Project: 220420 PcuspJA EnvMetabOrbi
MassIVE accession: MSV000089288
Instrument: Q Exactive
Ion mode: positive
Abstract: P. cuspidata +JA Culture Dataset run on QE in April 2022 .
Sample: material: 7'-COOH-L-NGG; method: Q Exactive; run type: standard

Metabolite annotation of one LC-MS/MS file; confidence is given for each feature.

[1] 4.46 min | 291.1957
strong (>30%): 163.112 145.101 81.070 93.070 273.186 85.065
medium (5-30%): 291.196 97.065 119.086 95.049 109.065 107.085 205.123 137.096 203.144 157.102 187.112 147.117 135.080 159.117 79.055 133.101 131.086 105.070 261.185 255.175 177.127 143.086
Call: Ion formula C18H27O3+; adduct and structure open. Confidence 0.99.
Peak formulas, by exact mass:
- 291.196 C18H27O3+ (precursor)
- 273.186 C18H25O2+
- 261.185 C17H25O2+
- 255.175 C18H23O+
- 205.123 C13H17O2+
- 203.144 C14H19O+
- 187.112 C13H15O+
- 177.127 C12H17O+
- 163.112 C11H15O+
- 159.117 C12H15+
- 157.102 C12H13+
- 147.117 C11H15+
- 145.101 C11H13+
- 143.086 C11H11+
- 135.080 C9H11O+
- 133.101 C10H13+
- 131.086 C10H11+
- 119.086 C9H11+
- 109.065 C7H9O+
- 107.085 C8H11+
- 105.070 C8H9+
- 97.065 C6H9O+
- 95.049 C6H7O+
- 93.070 C7H9+
- 85.065 C5H9O+
- 81.070 C6H9+
- 79.055 C6H7+

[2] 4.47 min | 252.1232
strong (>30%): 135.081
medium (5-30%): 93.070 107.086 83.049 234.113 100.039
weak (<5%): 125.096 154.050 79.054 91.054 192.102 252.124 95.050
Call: Ion formula C13H18NO4+; adduct and structure open. Confidence 0.99.
Peak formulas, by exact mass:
- 252.124 C13H18NO4+ (precursor)
- 234.113 C13H16NO3+
- 135.081 C9H11O+
- 107.086 C8H11+
- 100.039 C4H6NO2+
- 93.070 C7H9+
- 83.049 C5H7O+

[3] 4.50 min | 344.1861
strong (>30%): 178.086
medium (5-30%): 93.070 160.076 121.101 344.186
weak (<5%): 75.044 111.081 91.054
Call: Ion formula C20H26NO4+; adduct and structure open. Confidence 0.98.
Peak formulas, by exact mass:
- 344.186 C20H26NO4+ (precursor)
- 178.086 C10H12NO2+
- 160.076 C10H10NO+
- 93.070 C7H9+

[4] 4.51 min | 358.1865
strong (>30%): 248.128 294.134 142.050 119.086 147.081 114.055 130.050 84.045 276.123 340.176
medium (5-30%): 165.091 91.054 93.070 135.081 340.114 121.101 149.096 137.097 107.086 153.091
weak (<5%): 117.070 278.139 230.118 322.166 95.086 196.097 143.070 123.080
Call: Tentative composition C17H28NO7+. Confidence 0.87.
Peak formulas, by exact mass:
- 340.176 C17H26NO6+
- 322.166 C17H24NO5+
- 294.134 C15H20NO5+
- 278.139 C15H20NO4+
- 276.123 C15H18NO4+
- 248.128 C14H18NO3+
- 230.118 C14H16NO2+
- 165.091 C10H13O2+
- 153.091 C9H13O2+
- 149.096 C10H13O+
- 147.081 C10H11O+
- 142.050 C6H8NO3+
- 135.081 C9H11O+
- 130.050 C5H8NO3+
- 119.086 C9H11+
- 117.070 C9H9+
- 114.055 C5H8NO2+
- 107.086 C8H11+
- 93.070 C7H9+
- 91.054 C7H7+
- 84.045 C4H6NO+

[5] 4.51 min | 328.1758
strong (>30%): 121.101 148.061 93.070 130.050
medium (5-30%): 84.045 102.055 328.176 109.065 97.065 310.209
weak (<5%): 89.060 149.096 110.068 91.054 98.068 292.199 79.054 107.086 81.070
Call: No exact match. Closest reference: a known compound, CC(=CCNC(CCC(=O)O)C(=O)O)CCC=C(C)C(=O)O ([M+H]+ 314.1598), shifted by +14.0157 (+CH2). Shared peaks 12, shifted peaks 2. That gives C16H25NO6 ([M+H]+). Suggests one more CH2 (methylated form or homolog).
Peak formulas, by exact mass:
- 328.176 C16H26NO6+ (precursor)
- 149.096 C10H13O+
- 148.061 C5H10NO4+
- 130.050 C5H8NO3+
- 109.065 C7H9O+
- 107.086 C8H11+
- 102.055 C4H8NO2+
- 93.070 C7H9+
- 91.054 C7H7+
- 89.060 C4H9O2+
- 84.045 C4H6NO+
- 81.070 C6H9+
- 79.054 C6H7+

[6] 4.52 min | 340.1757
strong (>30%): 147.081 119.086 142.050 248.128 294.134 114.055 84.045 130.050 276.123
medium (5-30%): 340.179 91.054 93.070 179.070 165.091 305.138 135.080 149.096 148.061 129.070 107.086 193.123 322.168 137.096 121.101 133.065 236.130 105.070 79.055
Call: Ion formula C17H26NO6+; adduct and structure open. Likely class: Carboxylic acids and derivatives. Confidence 1.00.
Peak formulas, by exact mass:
- 340.179 C17H26NO6+ (precursor)
- 294.134 C15H20NO5+
- 276.123 C15H18NO4+
- 248.128 C14H18NO3+
- 193.123 C12H17O2+
- 179.070 C10H11O3+
- 165.091 C10H13O2+
- 149.096 C10H13O+
- 148.061 C5H10NO4+
- 147.081 C10H11O+
- 142.050 C6H8NO3+
- 135.080 C9H11O+
- 133.065 C9H9O+
- 130.050 C5H8NO3+
- 129.070 C10H9+
- 119.086 C9H11+
- 114.055 C5H8NO2+
- 107.086 C8H11+
- 105.070 C8H9+
- 93.070 C7H9+
- 91.054 C7H7+
- 84.045 C4H6NO+
- 79.055 C6H7+

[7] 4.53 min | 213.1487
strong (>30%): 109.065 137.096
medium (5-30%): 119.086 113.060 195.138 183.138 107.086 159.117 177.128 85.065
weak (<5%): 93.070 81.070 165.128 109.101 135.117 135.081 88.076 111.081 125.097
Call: Ion formula C12H21O3+; adduct and structure open. Confidence 1.00.
Peak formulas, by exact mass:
- 195.138 C12H19O2+
- 183.138 C11H19O2+
- 177.128 C12H17O+
- 159.117 C12H15+
- 119.086 C9H11+
- 113.060 C6H9O2+
- 109.065 C7H9O+
- 107.086 C8H11+
- 93.070 C7H9+
- 85.065 C5H9O+

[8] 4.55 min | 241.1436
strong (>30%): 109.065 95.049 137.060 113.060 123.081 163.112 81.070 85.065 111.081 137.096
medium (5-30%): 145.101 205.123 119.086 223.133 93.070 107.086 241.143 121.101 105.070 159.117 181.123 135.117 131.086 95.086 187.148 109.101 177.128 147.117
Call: Ion formula C13H21O4+; adduct and structure open. Confidence 1.00.
Peak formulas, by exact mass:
- 241.143 C13H21O4+ (precursor)
- 223.133 C13H19O3+
- 205.123 C13H17O2+
- 181.123 C11H17O2+
- 177.128 C12H17O+
- 163.112 C11H15O+
- 159.117 C12H15+
- 147.117 C11H15+
- 145.101 C11H13+
- 137.060 C8H9O2+
- 135.117 C10H15+
- 131.086 C10H11+
- 123.081 C8H11O+
- 119.086 C9H11+
- 113.060 C6H9O2+
- 111.081 C7H11O+
- 109.101 C8H13+
- 109.065 C7H9O+
- 107.086 C8H11+
- 105.070 C8H9+
- 95.086 C7H11+
- 95.049 C6H7O+
- 93.070 C7H9+
- 85.065 C5H9O+
- 81.070 C6H9+

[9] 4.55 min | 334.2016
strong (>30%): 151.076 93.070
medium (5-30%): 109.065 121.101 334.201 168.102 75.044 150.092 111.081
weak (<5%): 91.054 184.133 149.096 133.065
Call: Ion formula C19H28NO4+; adduct and structure open. Confidence 0.99.
Peak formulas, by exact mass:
- 334.201 C19H28NO4+ (precursor)
- 184.133 C10H18NO2+
- 168.102 C9H14NO2+
- 151.076 C9H11O2+
- 150.092 C9H12NO+
- 111.081 C7H11O+
- 109.065 C7H9O+
- 93.070 C7H9+
- 91.054 C7H7+
- 75.044 C3H7O2+

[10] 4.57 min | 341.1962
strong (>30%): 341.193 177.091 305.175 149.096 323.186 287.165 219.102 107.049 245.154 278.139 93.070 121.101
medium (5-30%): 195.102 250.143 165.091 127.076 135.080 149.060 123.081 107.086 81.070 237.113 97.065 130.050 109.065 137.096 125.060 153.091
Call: No confident match or formula.

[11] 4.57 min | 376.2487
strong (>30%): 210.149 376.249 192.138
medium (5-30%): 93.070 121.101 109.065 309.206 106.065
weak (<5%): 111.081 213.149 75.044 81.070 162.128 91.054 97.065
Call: Ion formula C22H34NO4+; adduct and structure open. Confidence 0.99.
Peak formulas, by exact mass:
- 376.249 C22H34NO4+ (precursor)
- 309.206 C18H29O4+
- 210.149 C12H20NO2+
- 192.138 C12H18NO+
- 111.081 C7H11O+
- 109.065 C7H9O+
- 106.065 C7H8N+
- 93.070 C7H9+

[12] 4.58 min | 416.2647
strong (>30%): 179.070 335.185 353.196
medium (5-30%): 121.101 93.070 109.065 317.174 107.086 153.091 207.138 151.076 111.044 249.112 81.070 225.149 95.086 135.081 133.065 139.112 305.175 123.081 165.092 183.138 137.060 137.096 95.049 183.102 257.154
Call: Likely formula C21H34O7 ([M+NH4]+, ion C21H38NO7+). Confidence 0.94.
Peak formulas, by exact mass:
- 353.196 C19H29O6+
- 335.185 C19H27O5+
- 305.175 C18H25O4+
- 225.149 C13H21O3+
- 207.138 C13H19O2+
- 183.138 C11H19O2+
- 183.102 C10H15O3+
- 179.070 C10H11O3+
- 165.092 C10H13O2+
- 153.091 C9H13O2+
- 151.076 C9H11O2+
- 139.112 C9H15O+
- 137.060 C8H9O2+
- 135.081 C9H11O+
- 133.065 C9H9O+
- 123.081 C8H11O+
- 111.044 C6H7O2+
- 109.065 C7H9O+
- 107.086 C8H11+
- 95.086 C7H11+
- 95.049 C6H7O+
- 93.070 C7H9+
- 81.070 C6H9+

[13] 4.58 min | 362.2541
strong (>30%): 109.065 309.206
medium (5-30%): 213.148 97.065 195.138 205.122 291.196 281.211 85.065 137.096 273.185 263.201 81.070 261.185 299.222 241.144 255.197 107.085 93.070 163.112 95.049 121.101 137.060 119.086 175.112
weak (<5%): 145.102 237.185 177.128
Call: Likely formula C18H32O6 ([M+NH4]+, ion C18H36NO6+). Confidence 0.99.
Peak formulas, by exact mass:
- 309.206 C18H29O4+
- 299.222 C17H31O4+
- 291.196 C18H27O3+
- 281.211 C17H29O3+
- 273.185 C18H25O2+
- 263.201 C17H27O2+
- 261.185 C17H25O2+
- 255.197 C15H27O3+
- 237.185 C15H25O2+
- 213.148 C12H21O3+
- 195.138 C12H19O2+
- 177.128 C12H17O+
- 175.112 C12H15O+
- 163.112 C11H15O+
- 145.102 C11H13+
- 137.060 C8H9O2+
- 119.086 C9H11+
- 109.065 C7H9O+
- 107.085 C8H11+
- 97.065 C6H9O+
- 95.049 C6H7O+
- 93.070 C7H9+
- 85.065 C5H9O+
- 81.070 C6H9+
Candidates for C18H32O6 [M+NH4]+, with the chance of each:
- delta10-13-PhytoF, CCC1OC(C(O)C=CC(O)CCCCCCCC(=O)O)CC1O 0.15
- delta14-10-PhytoF, CCC(O)C=CC1OC(C(O)CCCCCCCC(=O)O)CC1O 0.11
- FA 18:2+4O, CCC(O)C1CC(O)C(C=CC(O)CCCCCCCC(=O)O)O1 0.06
- delta14-9-PhytoF, CCC(O)C=CC(O)C1CC(O)C(CCCCCCCC(=O)O)O1 0.05
- something else 0.63

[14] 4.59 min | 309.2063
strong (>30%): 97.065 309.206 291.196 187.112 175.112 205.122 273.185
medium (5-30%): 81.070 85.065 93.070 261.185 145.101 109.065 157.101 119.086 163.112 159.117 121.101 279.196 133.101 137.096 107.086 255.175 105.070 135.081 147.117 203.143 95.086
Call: Ion formula C18H29O4+; adduct and structure open. Confidence 0.99. Co-elutes with 13, which gives this ion as a fragment: possibly formed in the source.
Peak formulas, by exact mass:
- 309.206 C18H29O4+ (precursor)
- 291.196 C18H27O3+
- 279.196 C17H27O3+
- 273.185 C18H25O2+
- 261.185 C17H25O2+
- 255.175 C18H23O+
- 205.122 C13H17O2+
- 203.143 C14H19O+
- 175.112 C12H15O+
- 163.112 C11H15O+
- 159.117 C12H15+
- 157.101 C12H13+
- 147.117 C11H15+
- 145.101 C11H13+
- 135.081 C9H11O+
- 133.101 C10H13+
- 119.086 C9H11+
- 109.065 C7H9O+
- 107.086 C8H11+
- 105.070 C8H9+
- 97.065 C6H9O+
- 95.086 C7H11+
- 93.070 C7H9+
- 85.065 C5H9O+
- 81.070 C6H9+

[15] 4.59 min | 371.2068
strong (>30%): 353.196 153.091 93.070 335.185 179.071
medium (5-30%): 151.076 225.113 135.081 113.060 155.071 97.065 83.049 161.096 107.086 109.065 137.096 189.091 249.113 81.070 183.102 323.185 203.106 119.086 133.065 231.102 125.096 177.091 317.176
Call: Tentative composition C19H31O7+. Confidence 0.85.
Peak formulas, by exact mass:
- 353.196 C19H29O6+
- 335.185 C19H27O5+
- 323.185 C18H27O5+
- 317.176 C19H25O4+
- 225.113 C12H17O4+
- 203.106 C13H15O2+
- 189.091 C12H13O2+
- 183.102 C10H15O3+
- 179.071 C10H11O3+
- 177.091 C11H13O2+
- 161.096 C11H13O+
- 155.071 C8H11O3+
- 153.091 C9H13O2+
- 151.076 C9H11O2+
- 135.081 C9H11O+
- 133.065 C9H9O+
- 125.096 C8H13O+
- 119.086 C9H11+
- 113.060 C6H9O2+
- 109.065 C7H9O+
- 107.086 C8H11+
- 97.065 C6H9O+
- 93.070 C7H9+
- 83.049 C5H7O+
- 81.070 C6H9+

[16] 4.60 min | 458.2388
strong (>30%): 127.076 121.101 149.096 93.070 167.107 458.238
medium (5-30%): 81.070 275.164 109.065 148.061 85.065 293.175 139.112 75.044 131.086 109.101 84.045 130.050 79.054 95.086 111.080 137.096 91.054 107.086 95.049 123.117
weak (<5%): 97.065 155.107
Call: Tentative composition C22H36NO9+. Confidence 0.85.
Peak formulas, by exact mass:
- 458.238 C22H36NO9+ (precursor)
- 293.175 C17H25O4+
- 275.164 C17H23O3+
- 167.107 C10H15O2+
- 155.107 C9H15O2+
- 149.096 C10H13O+
- 148.061 C5H10NO4+
- 139.112 C9H15O+
- 131.086 C10H11+
- 130.050 C5H8NO3+
- 127.076 C7H11O2+
- 123.117 C9H15+
- 111.080 C7H11O+
- 109.101 C8H13+
- 109.065 C7H9O+
- 107.086 C8H11+
- 97.065 C6H9O+
- 95.086 C7H11+
- 95.049 C6H7O+
- 93.070 C7H9+
- 91.054 C7H7+
- 85.065 C5H9O+
- 84.045 C4H6NO+
- 81.070 C6H9+
- 79.054 C6H7+
- 75.044 C3H7O2+

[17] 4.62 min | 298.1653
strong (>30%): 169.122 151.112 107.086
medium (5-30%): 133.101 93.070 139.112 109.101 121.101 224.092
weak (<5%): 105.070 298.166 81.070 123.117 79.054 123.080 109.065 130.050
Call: Ion formula C15H24NO5+; adduct and structure open. Confidence 1.00.
Peak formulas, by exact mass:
- 298.166 C15H24NO5+ (precursor)
- 224.092 C11H14NO4+
- 169.122 C10H17O2+
- 151.112 C10H15O+
- 139.112 C9H15O+
- 133.101 C10H13+
- 109.101 C8H13+
- 107.086 C8H11+
- 93.070 C7H9+

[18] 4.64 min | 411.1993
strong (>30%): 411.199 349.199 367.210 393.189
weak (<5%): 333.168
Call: Likely formula C19H32O8 ([M+Na]+, ion C19H32NaO8+). Confidence 0.94.
Peak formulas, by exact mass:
- 411.199 C19H32NaO8+ (precursor)
- 393.189 C19H30NaO7+
- 367.210 C18H32NaO6+
- 349.199 C18H30NaO5+

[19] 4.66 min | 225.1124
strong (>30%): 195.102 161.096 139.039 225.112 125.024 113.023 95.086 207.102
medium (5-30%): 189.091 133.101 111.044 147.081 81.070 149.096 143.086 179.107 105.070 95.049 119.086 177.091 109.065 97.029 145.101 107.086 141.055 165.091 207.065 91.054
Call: Ion formula C12H17O4+; adduct and structure open. Confidence 0.99.
Peak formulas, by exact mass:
- 225.112 C12H17O4+ (precursor)
- 207.102 C12H15O3+
- 195.102 C11H15O3+
- 189.091 C12H13O2+
- 179.107 C11H15O2+
- 177.091 C11H13O2+
- 165.091 C10H13O2+
- 161.096 C11H13O+
- 149.096 C10H13O+
- 147.081 C10H11O+
- 145.101 C11H13+
- 143.086 C11H11+
- 141.055 C7H9O3+
- 139.039 C7H7O3+
- 133.101 C10H13+
- 125.024 C6H5O3+
- 119.086 C9H11+
- 113.023 C5H5O3+
- 111.044 C6H7O2+
- 109.065 C7H9O+
- 107.086 C8H11+
- 105.070 C8H9+
- 97.029 C5H5O2+
- 95.086 C7H11+
- 95.049 C6H7O+
- 91.054 C7H7+
- 81.070 C6H9+

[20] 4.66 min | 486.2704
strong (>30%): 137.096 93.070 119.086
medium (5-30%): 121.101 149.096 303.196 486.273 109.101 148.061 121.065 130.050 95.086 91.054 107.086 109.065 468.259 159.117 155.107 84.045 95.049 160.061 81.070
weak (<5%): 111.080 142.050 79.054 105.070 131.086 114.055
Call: Tentative composition C24H40NO9+. Confidence 0.90.
Peak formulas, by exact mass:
- 486.273 C24H40NO9+ (precursor)
- 468.259 C24H38NO8+
- 303.196 C19H27O3+
- 160.061 C6H10NO4+
- 159.117 C12H15+
- 155.107 C9H15O2+
- 149.096 C10H13O+
- 148.061 C5H10NO4+
- 142.050 C6H8NO3+
- 131.086 C10H11+
- 130.050 C5H8NO3+
- 121.065 C8H9O+
- 119.086 C9H11+
- 111.080 C7H11O+
- 109.101 C8H13+
- 109.065 C7H9O+
- 107.086 C8H11+
- 105.070 C8H9+
- 95.086 C7H11+
- 95.049 C6H7O+
- 93.070 C7H9+
- 91.054 C7H7+
- 84.045 C4H6NO+
- 81.070 C6H9+
- 79.054 C6H7+
